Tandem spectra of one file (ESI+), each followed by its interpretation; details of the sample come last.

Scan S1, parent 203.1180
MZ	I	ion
121.0650	999	C8H9O+ loss of C4H6N2
83.0610	815	C4H7N2+
203.1164	365	precursor
93.0704	102	C7H9+
153.1022	96	C8H13N2O+ loss of C4H2
109.0763	80	C6H9N2+ loss of C6H6O
159.0918	72	C10H11N2+ loss of C2H4O
147.1169	69	C11H15+ loss of CN2O
185.1073	66	C12H13N2+ loss of H2O
70.0658	59	C4H8N+
91.0548	58	C7H7+
81.0453	53	C4H5N2+
105.0703	50	C8H9+ loss of C4H6N2O
95.0861	48	C7H11+
127.0867	43	C6H11N2O+ loss of C6H4
186.1027	43
86.0970	42
116.0709	40
Call: The ion is C12H15N2O+. Estimated probability 0.99. It comes off at 447 s.

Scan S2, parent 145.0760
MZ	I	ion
118.0654	999	C8H8N+ loss of HCN
86.0970	382
125.0606	245
119.0688	209
86.0065	157
128.0498	147	C9H6N+ loss of NH3
91.0547	137	C7H7+ loss of C2H2N2
118.9676	129
104.1074	124
128.1071	74
100.0763	70
74.0687	65
100.0478	55
122.0192	52
92.0581	49
72.0450	47
81.0454	47	C4H5N2+ loss of C5H4
128.0708	46
Call: C9H9N2+; most likely C9H8N2 as [M+H]+. No structure assigned. Estimated probability 0.94. It comes off at 449 s.

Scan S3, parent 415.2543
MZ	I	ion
72.0815	999	C4H10N+
70.0658	899	C4H8N+
116.0709	883	C5H10NO2+
217.1183	723	C9H17N2O4+
171.1492	594	C9H19N2O+
199.1441	473	C10H19N2O2+
203.1029	323	C8H15N2O4+
300.1910	262
86.0970	212	C5H12N+
139.0728	196
74.0607	185	C3H8NO+
199.1076	141	C9H15N2O3+
201.1239	116	C9H17N2O3+
215.1395	113	C10H19N2O3+
397.2462	102	C19H33N4O5+ loss of H2O
231.0968	91
227.1018	81
298.1759	67	C14H24N3O4+
Call: C19H35N4O6+; most likely C19H34N4O6 as [M+H]+. No structure assigned. Estimated probability 0.93. It comes off at 451 s.

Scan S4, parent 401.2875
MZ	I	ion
70.0659	999	C4H8N+
401.2870	809	precursor
86.0970	703	C5H12N+
217.1182	412	C9H17N2O4+
116.0709	305	C5H10NO2+
175.1190	190	C6H15N4O2+
187.1081	153	C8H15N2O3+
157.1337	132	C8H17N2O+
185.1287	131	C9H17N2O2+
225.1708	121	C11H21N4O+
112.0875	115	C5H10N3+
199.1085	110	C9H15N2O3+
74.0607	95	C3H8NO+
118.0866	93	C5H12NO2+
72.0814	82	C4H10N+
286.1748	79
271.1764	76	C12H23N4O3+
199.1811	56	C11H23N2O+
Call: C18H37N6O4+; most likely C18H36N6O4 as [M+H]+. No structure assigned. Estimated probability 0.95. It comes off at 452 s.

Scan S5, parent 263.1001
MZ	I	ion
120.0809	999	C8H10N+
116.0708	913	C5H10NO2+
70.0658	243	C4H8N+
263.0998	131	precursor
197.1284	64
103.0545	33
246.0939	21
Call: The ion is C11H16N2NaO4+. Another ion of the same compound would help confirm this. Estimated probability 0.97. It comes off at 477 s.

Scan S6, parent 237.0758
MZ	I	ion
177.0546	999	C10H9O3+ loss of C2H4O2
149.0597	418	C9H9O2+ loss of C3H4O3
237.0753	148	precursor
121.0650	147	C8H9O+
87.0446	119	C4H7O2+
91.0547	98	C7H7+
123.0443	77	C7H7O2+
95.0496	68	C6H7O+
119.0494	66	C8H7O+
113.0236	51	C5H5O3+
144.0444	45
147.0440	42	C9H7O2+ loss of C3H6O3
79.0548	37
93.0704	37
120.0810	35
84.0450	34
135.0444	32
205.0494	32
Call: The ion is C12H13O5+. Estimated probability 1.00. It comes off at 487 s.

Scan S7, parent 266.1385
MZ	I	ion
220.1331	999	C13H18NO2+ loss of CH2O2
107.0495	452	C7H7O+
266.1349	241
146.0601	145	C9H8NO+
134.0602	112	C8H8NO+
248.0910	105
202.1228	103	C13H16NO+ loss of CH2O2 + H2O
163.1117	97	C11H15O+
224.0916	94	C11H14NO4+ loss of C3H6
133.0523	79
176.0706	66	C10H10NO2+ loss of C4H10O2
119.0494	65	C8H7O+
160.0756	62	C10H10NO+
192.0654	60	C10H10NO3+ loss of C4H10O
206.0810	60	C11H12NO3+ loss of C3H8O
188.0703	57	C11H10NO2+ loss of C3H10O2
105.0703	52	C8H9+
248.1281	52	C14H18NO3+ loss of H2O
Call: The ion is C14H20NO4+. Class: Organooxygen compounds. Estimated probability 1.00. It comes off at 487 s.

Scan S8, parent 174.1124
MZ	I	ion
86.0606	999	C4H8NO+ loss of C4H8O2
101.0601	240	C5H9O2+ loss of C3H7NO
146.0601	224
100.0761	138	C5H10NO+ loss of C3H6O2
90.0555	82	C3H8NO2+ loss of C5H8O
72.0815	75
118.0865	74	C5H12NO2+ loss of C3H4O
114.0917	64	C6H12NO+ loss of C2H4O2
156.0114	55
114.0553	52
87.0446	51
114.1280	43
174.1121	37	precursor
156.1019	33
96.0448	32
85.0654	31	C5H9O+ loss of C3H7NO2
128.0707	29
118.0654	26
Call: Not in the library, but it fragments like Val-C5:0 (CCCCC(=O)NC(C(=O)O)C(C)C) offset by -28.0313 = -C2H4. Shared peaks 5, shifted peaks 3. That gives C8H15NO3 ([M+H]+). The formula is firmer than the structure. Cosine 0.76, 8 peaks. It comes off at 489 s.

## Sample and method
Instrument: Q Exactive
This injection: run type: medium control; extract: methanol; medium: YMS
Data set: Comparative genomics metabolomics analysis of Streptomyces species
